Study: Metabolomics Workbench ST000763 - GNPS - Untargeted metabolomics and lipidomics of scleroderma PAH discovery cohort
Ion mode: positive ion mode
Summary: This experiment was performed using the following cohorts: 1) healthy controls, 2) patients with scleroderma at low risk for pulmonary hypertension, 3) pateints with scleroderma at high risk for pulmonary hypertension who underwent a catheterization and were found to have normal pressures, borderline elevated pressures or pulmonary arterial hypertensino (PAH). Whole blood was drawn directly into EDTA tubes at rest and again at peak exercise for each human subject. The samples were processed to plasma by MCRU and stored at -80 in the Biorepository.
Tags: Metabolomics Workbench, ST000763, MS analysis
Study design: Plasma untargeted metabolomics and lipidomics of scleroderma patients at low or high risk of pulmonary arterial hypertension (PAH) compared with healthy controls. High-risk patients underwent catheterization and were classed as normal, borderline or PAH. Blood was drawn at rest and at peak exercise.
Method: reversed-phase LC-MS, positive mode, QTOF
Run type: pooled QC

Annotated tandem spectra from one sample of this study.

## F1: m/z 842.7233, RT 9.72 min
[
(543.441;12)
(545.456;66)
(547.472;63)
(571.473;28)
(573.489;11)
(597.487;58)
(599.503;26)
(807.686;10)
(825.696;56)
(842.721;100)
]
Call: Lipid: TG 50:5 (C53H92O6, [M+NH4]+). Only the total of carbons and double bonds is known.
Assigned peaks: m/z 543.441 C35H59O4+ | m/z 545.456 C35H61O4+ | m/z 547.472 C35H63O4+ | m/z 571.473 C37H63O4+ | m/z 573.489 C37H65O4+ | m/z 597.487 C39H65O4+ | m/z 599.503 C39H67O4+ | m/z 807.686 C53H91O5+ | m/z 825.696 C53H93O6+ | m/z 842.721 C53H96NO6+ (precursor)

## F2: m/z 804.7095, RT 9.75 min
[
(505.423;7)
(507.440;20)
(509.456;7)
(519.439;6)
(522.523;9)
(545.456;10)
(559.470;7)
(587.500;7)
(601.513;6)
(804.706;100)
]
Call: Composition C50H94NO6+; not identified further. Likely class: Glycerolipids.
Assigned peaks: m/z 507.440 C32H59O4+ | m/z 509.456 C32H61O4+ | m/z 519.439 C33H59O4+ | m/z 522.523 C34H68NO2+ | m/z 545.456 C35H61O4+ | m/z 804.706 C50H94NO6+ (precursor)

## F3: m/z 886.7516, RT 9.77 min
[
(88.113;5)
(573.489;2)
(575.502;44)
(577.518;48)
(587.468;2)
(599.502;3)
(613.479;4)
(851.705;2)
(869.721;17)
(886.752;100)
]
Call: Ion formula probably C55H100NO7+.
Assigned peaks: m/z 575.502 C37H67O4+ | m/z 577.518 C37H69O4+ | m/z 599.502 C39H67O4+ | m/z 869.721 C55H97O7+ | m/z 886.752 C55H100NO7+ (precursor)

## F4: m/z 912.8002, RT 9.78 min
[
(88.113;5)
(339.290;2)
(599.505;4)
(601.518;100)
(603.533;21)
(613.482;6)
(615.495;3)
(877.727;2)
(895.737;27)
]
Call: Likely formula C58H102O6 ([M+NH4]+, ion C58H106NO6+). Likely class: Glycerolipids.
Assigned peaks: m/z 601.518 C39H69O4+ | m/z 603.533 C39H71O4+ | m/z 613.482 C39H65O5+

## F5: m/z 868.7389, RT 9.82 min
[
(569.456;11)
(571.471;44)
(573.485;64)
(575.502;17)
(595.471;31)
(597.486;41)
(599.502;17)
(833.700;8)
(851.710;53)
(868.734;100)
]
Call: [M+NH4]+ of TG 52:6, C55H94O6 (rule-based lipid annotation). Only the total of carbons and double bonds is known.
Assigned peaks: m/z 569.456 C37H61O4+ | m/z 571.471 C37H63O4+ | m/z 575.502 C37H67O4+ | m/z 595.471 C39H63O4+ | m/z 597.486 C39H65O4+ | m/z 599.502 C39H67O4+ | m/z 833.700 C55H93O5+ | m/z 851.710 C55H95O6+ | m/z 868.734 C55H98NO6+ (precursor)

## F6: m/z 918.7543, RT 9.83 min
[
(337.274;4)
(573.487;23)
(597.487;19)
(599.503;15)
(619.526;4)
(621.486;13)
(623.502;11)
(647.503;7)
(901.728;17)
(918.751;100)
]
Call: Level 3: TG 56:9 | C59H96O6 | [M+NH4]+. Only the total of carbons and double bonds is known.
Assigned peaks: m/z 337.274 C21H37O3+ | m/z 573.487 C37H65O4+ | m/z 597.487 C39H65O4+ | m/z 599.503 C39H67O4+ | m/z 621.486 C41H65O4+ | m/z 623.502 C41H67O4+ | m/z 647.503 C43H67O4+ | m/z 901.728 C59H97O6+ | m/z 918.751 C59H100NO6+ (precursor)

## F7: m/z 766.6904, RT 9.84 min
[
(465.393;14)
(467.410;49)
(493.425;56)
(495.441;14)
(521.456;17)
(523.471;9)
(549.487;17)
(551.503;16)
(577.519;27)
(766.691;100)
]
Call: Level 3: TG 44:1 | C47H88O6 | [M+NH4]+. Sum composition; the individual chains are not resolved.
Assigned peaks: m/z 465.393 C29H53O4+ | m/z 467.410 C29H55O4+ | m/z 493.425 C31H57O4+ | m/z 495.441 C31H59O4+ | m/z 521.456 C33H61O4+ | m/z 523.471 C33H63O4+ | m/z 549.487 C35H65O4+ | m/z 551.503 C35H67O4+ | m/z 577.519 C37H69O4+ | m/z 766.691 C47H92NO6+ (precursor)

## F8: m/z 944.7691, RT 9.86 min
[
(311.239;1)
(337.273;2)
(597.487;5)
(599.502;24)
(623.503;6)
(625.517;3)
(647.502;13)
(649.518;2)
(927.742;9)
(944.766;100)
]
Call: [M+NH4]+ of TG 58:10, C61H98O6 (rule-based lipid annotation). Sum composition; the individual chains are not resolved.
Assigned peaks: m/z 311.239 C22H31O+ | m/z 337.273 C21H37O3+ | m/z 597.487 C39H65O4+ | m/z 599.502 C39H67O4+ | m/z 623.503 C41H67O4+ | m/z 647.502 C43H67O4+ | m/z 649.518 C43H69O4+ | m/z 927.742 C61H99O6+ | m/z 944.766 C61H102NO6+ (precursor)

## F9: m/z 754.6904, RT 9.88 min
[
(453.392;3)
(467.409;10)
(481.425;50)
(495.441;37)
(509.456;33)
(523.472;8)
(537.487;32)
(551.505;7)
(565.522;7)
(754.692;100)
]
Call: [M+NH4]+ of TG 43:0, C46H88O6 (rule-based lipid annotation). Sum composition; the individual chains are not resolved.
Assigned peaks: m/z 453.392 C28H53O4+ | m/z 467.409 C29H55O4+ | m/z 481.425 C30H57O4+ | m/z 495.441 C31H59O4+ | m/z 509.456 C32H61O4+ | m/z 523.472 C33H63O4+ | m/z 537.487 C34H65O4+ | m/z 551.505 C35H67O4+ | m/z 565.522 C36H69O4+ | m/z 754.692 C46H92NO6+ (precursor)

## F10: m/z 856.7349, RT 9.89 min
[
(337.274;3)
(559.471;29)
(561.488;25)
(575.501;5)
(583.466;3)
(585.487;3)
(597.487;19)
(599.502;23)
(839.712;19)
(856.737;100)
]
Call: [M+NH4]+ of TG 51:5, C54H94O6 (rule-based lipid annotation).
Assigned peaks: m/z 337.274 C21H37O3+ | m/z 559.471 C36H63O4+ | m/z 561.488 C36H65O4+ | m/z 585.487 C38H65O4+ | m/z 597.487 C39H65O4+ | m/z 599.502 C39H67O4+ | m/z 839.712 C54H95O6+ | m/z 856.737 C54H98NO6+ (precursor)

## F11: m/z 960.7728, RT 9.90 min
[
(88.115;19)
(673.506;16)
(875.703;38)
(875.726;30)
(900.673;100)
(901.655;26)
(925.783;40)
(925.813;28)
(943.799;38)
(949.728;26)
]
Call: Not annotated.

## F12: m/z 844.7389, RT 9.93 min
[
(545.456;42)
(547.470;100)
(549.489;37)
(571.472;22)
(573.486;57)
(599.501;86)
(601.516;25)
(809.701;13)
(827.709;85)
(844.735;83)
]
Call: triacylglycerol; TG 50:4; C53H94O6; [M+NH4]+.
Assigned peaks: m/z 545.456 C35H61O4+ | m/z 547.470 C35H63O4+ | m/z 549.489 C35H65O4+ | m/z 571.472 C37H63O4+ | m/z 573.486 C37H65O4+ | m/z 809.701 C53H93O5+ | m/z 844.735 C53H98NO6+ (precursor)

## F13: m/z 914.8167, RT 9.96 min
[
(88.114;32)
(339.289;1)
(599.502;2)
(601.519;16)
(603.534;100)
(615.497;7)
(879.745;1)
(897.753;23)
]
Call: Likely formula C58H104O6 ([M+NH4]+, ion C58H108NO6+). Likely class: Glycerolipids.
Assigned peaks: m/z 601.519 C39H69O4+ | m/z 603.534 C39H71O4+ | m/z 615.497 C39H67O5+

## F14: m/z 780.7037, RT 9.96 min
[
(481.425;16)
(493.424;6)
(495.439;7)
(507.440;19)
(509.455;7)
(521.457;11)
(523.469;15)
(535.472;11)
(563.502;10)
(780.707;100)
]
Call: Lipid: TG 45:1 (C48H90O6, [M+NH4]+).
Assigned peaks: m/z 481.425 C30H57O4+ | m/z 493.424 C31H57O4+ | m/z 507.440 C32H59O4+ | m/z 509.455 C32H61O4+ | m/z 521.457 C33H61O4+ | m/z 535.472 C34H63O4+ | m/z 563.502 C36H67O4+ | m/z 780.707 C48H94NO6+ (precursor)

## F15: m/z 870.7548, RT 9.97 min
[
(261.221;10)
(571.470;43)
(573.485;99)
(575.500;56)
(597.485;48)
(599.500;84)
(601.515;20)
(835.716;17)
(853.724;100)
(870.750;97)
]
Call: Lipid: TG 52:5 (C55H96O6, [M+NH4]+). Sum composition; the individual chains are not resolved.
Assigned peaks: m/z 261.221 C18H29O+ | m/z 835.716 C55H95O5+ | m/z 870.750 C55H100NO6+ (precursor)

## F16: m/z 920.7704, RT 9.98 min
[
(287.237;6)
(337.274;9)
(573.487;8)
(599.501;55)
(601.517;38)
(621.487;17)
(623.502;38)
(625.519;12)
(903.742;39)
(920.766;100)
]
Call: Lipid: TG 56:8 (C59H98O6, [M+NH4]+). Sum composition; the individual chains are not resolved.
Assigned peaks: m/z 287.237 C20H31O+ | m/z 337.274 C21H37O3+ | m/z 573.487 C37H65O4+ | m/z 621.487 C41H65O4+ | m/z 623.502 C41H67O4+ | m/z 625.519 C41H69O4+ | m/z 903.742 C59H99O6+ | m/z 920.766 C59H102NO6+ (precursor)

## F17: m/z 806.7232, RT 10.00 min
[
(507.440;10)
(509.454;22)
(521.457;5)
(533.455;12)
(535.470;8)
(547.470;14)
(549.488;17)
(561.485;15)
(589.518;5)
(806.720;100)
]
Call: Lipid: TG 47:2 (C50H92O6, [M+NH4]+). Only the total of carbons and double bonds is known.
Assigned peaks: m/z 507.440 C32H59O4+ | m/z 521.457 C33H61O4+ | m/z 533.455 C34H61O4+ | m/z 549.488 C35H65O4+ | m/z 589.518 C38H69O4+ | m/z 806.720 C50H96NO6+ (precursor)

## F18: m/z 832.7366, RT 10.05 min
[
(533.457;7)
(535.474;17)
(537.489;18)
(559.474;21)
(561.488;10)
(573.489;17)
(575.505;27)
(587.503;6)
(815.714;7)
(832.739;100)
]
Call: Lipid: TG 49:3 (C52H94O6, [M+NH4]+). Only the total of carbons and double bonds is known.
Assigned peaks: m/z 533.457 C34H61O4+ | m/z 535.474 C34H63O4+ | m/z 537.489 C34H65O4+ | m/z 559.474 C36H63O4+ | m/z 561.488 C36H65O4+ | m/z 573.489 C37H65O4+ | m/z 575.505 C37H67O4+ | m/z 587.503 C38H67O4+ | m/z 815.714 C52H95O6+ | m/z 832.739 C52H98NO6+ (precursor)

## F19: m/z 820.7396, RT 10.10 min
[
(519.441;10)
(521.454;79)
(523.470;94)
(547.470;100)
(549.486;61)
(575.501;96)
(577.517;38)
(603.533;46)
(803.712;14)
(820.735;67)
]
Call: triacylglycerol; TG 48:2; C51H94O6; [M+NH4]+. Only the total of carbons and double bonds is known.
Assigned peaks: m/z 519.441 C33H59O4+ | m/z 549.486 C35H65O4+ | m/z 603.533 C39H71O4+ | m/z 803.712 C51H95O6+ | m/z 820.735 C51H98NO6+ (precursor)

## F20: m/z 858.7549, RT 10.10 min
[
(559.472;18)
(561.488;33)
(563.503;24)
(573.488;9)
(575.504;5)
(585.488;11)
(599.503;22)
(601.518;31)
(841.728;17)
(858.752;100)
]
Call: Lipid: TG 51:4 (C54H96O6, [M+NH4]+).
Assigned peaks: m/z 559.472 C36H63O4+ | m/z 561.488 C36H65O4+ | m/z 563.503 C36H67O4+ | m/z 573.488 C37H65O4+ | m/z 575.504 C37H67O4+ | m/z 585.488 C38H65O4+ | m/z 599.503 C39H67O4+ | m/z 601.518 C39H69O4+ | m/z 841.728 C54H97O6+ | m/z 858.752 C54H100NO6+ (precursor)

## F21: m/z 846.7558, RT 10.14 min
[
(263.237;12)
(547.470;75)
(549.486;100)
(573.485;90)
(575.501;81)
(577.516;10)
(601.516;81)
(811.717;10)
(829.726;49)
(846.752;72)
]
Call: Lipid: TG 50:3 (C53H96O6, [M+NH4]+).
Assigned peaks: m/z 263.237 C18H31O+ | m/z 811.717 C53H95O5+ | m/z 829.726 C53H97O6+ | m/z 846.752 C53H100NO6+ (precursor)

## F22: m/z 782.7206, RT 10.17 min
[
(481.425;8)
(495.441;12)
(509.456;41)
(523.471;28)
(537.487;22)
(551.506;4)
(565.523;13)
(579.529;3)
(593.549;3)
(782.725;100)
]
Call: Lipid: TG 45:0 (C48H92O6, [M+NH4]+). Only the total of carbons and double bonds is known.
Assigned peaks: m/z 481.425 C30H57O4+ | m/z 495.441 C31H59O4+ | m/z 509.456 C32H61O4+ | m/z 523.471 C33H63O4+ | m/z 537.487 C34H65O4+ | m/z 551.506 C35H67O4+ | m/z 565.523 C36H69O4+ | m/z 593.549 C38H73O4+ | m/z 782.725 C48H96NO6+ (precursor)

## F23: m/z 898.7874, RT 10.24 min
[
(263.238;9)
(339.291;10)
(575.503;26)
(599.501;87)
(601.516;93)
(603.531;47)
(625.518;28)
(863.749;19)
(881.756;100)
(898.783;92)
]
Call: triacylglycerol; TG 54:5; C57H100O6; [M+NH4]+.
Assigned peaks: m/z 263.238 C18H31O+ | m/z 339.291 C21H39O3+ | m/z 575.503 C37H67O4+ | m/z 625.518 C41H69O4+ | m/z 863.749 C57H99O5+ | m/z 898.783 C57H104NO6+ (precursor)

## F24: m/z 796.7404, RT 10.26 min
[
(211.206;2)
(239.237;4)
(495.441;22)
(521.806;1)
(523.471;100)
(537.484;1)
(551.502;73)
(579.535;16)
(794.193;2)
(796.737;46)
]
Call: Lipid: TG 46:0 (C49H94O6, [M+NH4]+). Only the total of carbons and double bonds is known.
Assigned peaks: m/z 495.441 C31H59O4+ | m/z 523.471 C33H63O4+ | m/z 551.502 C35H67O4+ | m/z 579.535 C37H71O4+ | m/z 796.737 C49H98NO6+ (precursor)

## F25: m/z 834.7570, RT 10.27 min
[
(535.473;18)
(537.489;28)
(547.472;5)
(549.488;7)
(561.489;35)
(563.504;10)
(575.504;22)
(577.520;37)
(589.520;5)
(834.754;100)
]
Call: Level 3: TG 49:2 | C52H96O6 | [M+NH4]+. Only the total of carbons and double bonds is known.
Assigned peaks: m/z 535.473 C34H63O4+ | m/z 537.489 C34H65O4+ | m/z 547.472 C35H63O4+ | m/z 549.488 C35H65O4+ | m/z 561.489 C36H65O4+ | m/z 563.504 C36H67O4+ | m/z 575.504 C37H67O4+ | m/z 577.520 C37H69O4+ | m/z 589.520 C38H69O4+ | m/z 834.754 C52H100NO6+ (precursor)

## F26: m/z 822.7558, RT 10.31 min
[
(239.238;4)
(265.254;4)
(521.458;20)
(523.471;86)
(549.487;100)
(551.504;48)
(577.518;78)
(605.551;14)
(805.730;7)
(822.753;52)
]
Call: triacylglycerol; TG 48:1; C51H96O6; [M+NH4]+.
Assigned peaks: m/z 521.458 C33H61O4+ | m/z 523.471 C33H63O4+ | m/z 549.487 C35H65O4+ | m/z 551.504 C35H67O4+ | m/z 577.518 C37H69O4+ | m/z 605.551 C39H73O4+ | m/z 805.730 C51H97O6+ | m/z 822.753 C51H100NO6+ (precursor)

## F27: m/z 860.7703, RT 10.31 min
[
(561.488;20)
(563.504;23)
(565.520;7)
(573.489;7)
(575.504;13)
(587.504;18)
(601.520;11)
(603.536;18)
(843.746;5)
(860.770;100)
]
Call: triacylglycerol; TG 51:3; C54H98O6; [M+NH4]+. Sum composition; the individual chains are not resolved.
Assigned peaks: m/z 561.488 C36H65O4+ | m/z 563.504 C36H67O4+ | m/z 565.520 C36H69O4+ | m/z 573.489 C37H65O4+ | m/z 575.504 C37H67O4+ | m/z 587.504 C38H67O4+ | m/z 601.520 C39H69O4+ | m/z 603.536 C39H71O4+ | m/z 843.746 C54H99O6+ | m/z 860.770 C54H102NO6+ (precursor)

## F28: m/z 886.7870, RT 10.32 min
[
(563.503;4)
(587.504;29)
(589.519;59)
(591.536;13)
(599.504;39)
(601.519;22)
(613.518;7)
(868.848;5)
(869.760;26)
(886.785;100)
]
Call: Level 3: TG 53:4 | C56H100O6 | [M+NH4]+. Sum composition; the individual chains are not resolved.
Assigned peaks: m/z 563.503 C36H67O4+ | m/z 587.504 C38H67O4+ | m/z 589.519 C38H69O4+ | m/z 591.536 C38H71O4+ | m/z 599.504 C39H67O4+ | m/z 601.519 C39H69O4+ | m/z 613.518 C40H69O4+ | m/z 869.760 C56H101O6+ | m/z 886.785 C56H104NO6+ (precursor)

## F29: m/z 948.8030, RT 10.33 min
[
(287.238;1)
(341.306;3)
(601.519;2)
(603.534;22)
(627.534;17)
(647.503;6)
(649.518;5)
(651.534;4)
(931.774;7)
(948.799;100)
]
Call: triacylglycerol; TG 58:8; C61H102O6; [M+NH4]+. Only the total of carbons and double bonds is known.
Assigned peaks: m/z 287.238 C20H31O+ | m/z 341.306 C21H41O3+ | m/z 601.519 C39H69O4+ | m/z 603.534 C39H71O4+ | m/z 627.534 C41H71O4+ | m/z 647.503 C43H67O4+ | m/z 649.518 C43H69O4+ | m/z 651.534 C43H71O4+ | m/z 931.774 C61H103O6+ | m/z 948.799 C61H106NO6+ (precursor)

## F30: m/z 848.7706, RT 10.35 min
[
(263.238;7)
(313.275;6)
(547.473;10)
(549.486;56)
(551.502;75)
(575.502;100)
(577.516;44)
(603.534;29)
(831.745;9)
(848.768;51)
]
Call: Level 3: TG 50:2 | C53H98O6 | [M+NH4]+.
Assigned peaks: m/z 263.238 C18H31O+ | m/z 313.275 C19H37O3+ | m/z 547.473 C35H63O4+ | m/z 549.486 C35H65O4+ | m/z 575.502 C37H67O4+ | m/z 603.534 C39H71O4+ | m/z 831.745 C53H99O6+ | m/z 848.768 C53H102NO6+ (precursor)

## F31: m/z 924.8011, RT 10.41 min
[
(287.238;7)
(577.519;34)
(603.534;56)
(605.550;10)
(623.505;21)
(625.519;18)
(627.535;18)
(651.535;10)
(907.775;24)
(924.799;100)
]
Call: [M+NH4]+ of TG 56:6, C59H102O6 (rule-based lipid annotation). Sum composition; the individual chains are not resolved.
Assigned peaks: m/z 287.238 C20H31O+ | m/z 577.519 C37H69O4+ | m/z 603.534 C39H71O4+ | m/z 605.550 C39H73O4+ | m/z 623.505 C41H67O4+ | m/z 625.519 C41H69O4+ | m/z 627.535 C41H71O4+ | m/z 651.535 C43H71O4+ | m/z 907.775 C59H103O6+ | m/z 924.799 C59H106NO6+ (precursor)

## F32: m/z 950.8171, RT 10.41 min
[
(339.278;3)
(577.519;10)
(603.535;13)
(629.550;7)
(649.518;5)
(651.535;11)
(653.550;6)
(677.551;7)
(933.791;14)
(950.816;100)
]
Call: [M+NH4]+ of TG 58:7, C61H104O6 (rule-based lipid annotation). Only the total of carbons and double bonds is known.
Assigned peaks: m/z 577.519 C37H69O4+ | m/z 603.535 C39H71O4+ | m/z 629.550 C41H73O4+ | m/z 649.518 C43H69O4+ | m/z 651.535 C43H71O4+ | m/z 653.550 C43H73O4+ | m/z 677.551 C45H73O4+ | m/z 933.791 C61H105O6+ | m/z 950.816 C61H108NO6+ (precursor)

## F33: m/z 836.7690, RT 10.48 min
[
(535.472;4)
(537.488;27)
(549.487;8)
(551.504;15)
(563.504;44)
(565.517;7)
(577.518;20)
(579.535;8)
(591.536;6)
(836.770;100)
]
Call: [M+NH4]+ of TG 49:1, C52H98O6 (rule-based lipid annotation). Sum composition; the individual chains are not resolved.
Assigned peaks: m/z 535.472 C34H63O4+ | m/z 537.488 C34H65O4+ | m/z 549.487 C35H65O4+ | m/z 551.504 C35H67O4+ | m/z 563.504 C36H67O4+ | m/z 577.518 C37H69O4+ | m/z 579.535 C37H71O4+ | m/z 591.536 C38H71O4+ | m/z 836.770 C52H102NO6+ (precursor)

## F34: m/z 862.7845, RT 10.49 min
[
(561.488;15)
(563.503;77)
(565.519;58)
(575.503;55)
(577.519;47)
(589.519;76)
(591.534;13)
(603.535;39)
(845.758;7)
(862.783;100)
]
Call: [M+NH4]+ of TG 51:2, C54H100O6 (rule-based lipid annotation).
Assigned peaks: m/z 561.488 C36H65O4+ | m/z 563.503 C36H67O4+ | m/z 565.519 C36H69O4+ | m/z 575.503 C37H67O4+ | m/z 577.519 C37H69O4+ | m/z 589.519 C38H69O4+ | m/z 591.534 C38H71O4+ | m/z 603.535 C39H71O4+ | m/z 845.758 C54H101O6+ | m/z 862.783 C54H104NO6+ (precursor)

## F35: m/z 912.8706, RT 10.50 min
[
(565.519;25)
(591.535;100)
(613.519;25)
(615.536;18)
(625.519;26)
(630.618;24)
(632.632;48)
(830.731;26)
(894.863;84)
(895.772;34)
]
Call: Not annotated.

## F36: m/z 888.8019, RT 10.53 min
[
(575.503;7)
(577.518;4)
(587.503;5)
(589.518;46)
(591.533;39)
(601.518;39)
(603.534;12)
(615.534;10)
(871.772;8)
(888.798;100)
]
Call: triacylglycerol; TG 53:3; C56H102O6; [M+NH4]+.
Assigned peaks: m/z 575.503 C37H67O4+ | m/z 577.518 C37H69O4+ | m/z 587.503 C38H67O4+ | m/z 589.518 C38H69O4+ | m/z 591.533 C38H71O4+ | m/z 601.518 C39H69O4+ | m/z 603.534 C39H71O4+ | m/z 615.534 C40H71O4+ | m/z 871.772 C56H103O6+ | m/z 888.798 C56H106NO6+ (precursor)

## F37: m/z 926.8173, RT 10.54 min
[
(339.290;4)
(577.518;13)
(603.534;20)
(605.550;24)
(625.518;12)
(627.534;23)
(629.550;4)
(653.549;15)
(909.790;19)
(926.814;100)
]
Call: triacylglycerol; TG 56:5; C59H104O6; [M+NH4]+. Sum composition; the individual chains are not resolved.
Assigned peaks: m/z 339.290 C21H39O3+ | m/z 577.518 C37H69O4+ | m/z 603.534 C39H71O4+ | m/z 605.550 C39H73O4+ | m/z 625.518 C41H69O4+ | m/z 627.534 C41H71O4+ | m/z 629.550 C41H73O4+ | m/z 653.549 C43H73O4+ | m/z 909.790 C59H105O6+ | m/z 926.814 C59H108NO6+ (precursor)

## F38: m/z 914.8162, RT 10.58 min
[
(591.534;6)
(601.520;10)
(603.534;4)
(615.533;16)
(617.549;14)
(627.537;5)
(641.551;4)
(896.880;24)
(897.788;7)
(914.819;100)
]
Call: [M+NH4]+ of TG 55:4, C58H104O6 (rule-based lipid annotation).
Assigned peaks: m/z 591.534 C38H71O4+ | m/z 601.520 C39H69O4+ | m/z 603.534 C39H71O4+ | m/z 615.533 C40H71O4+ | m/z 617.549 C40H73O4+ | m/z 627.537 C41H71O4+ | m/z 641.551 C42H73O4+ | m/z 897.788 C58H105O6+ | m/z 914.819 C58H108NO6+ (precursor)
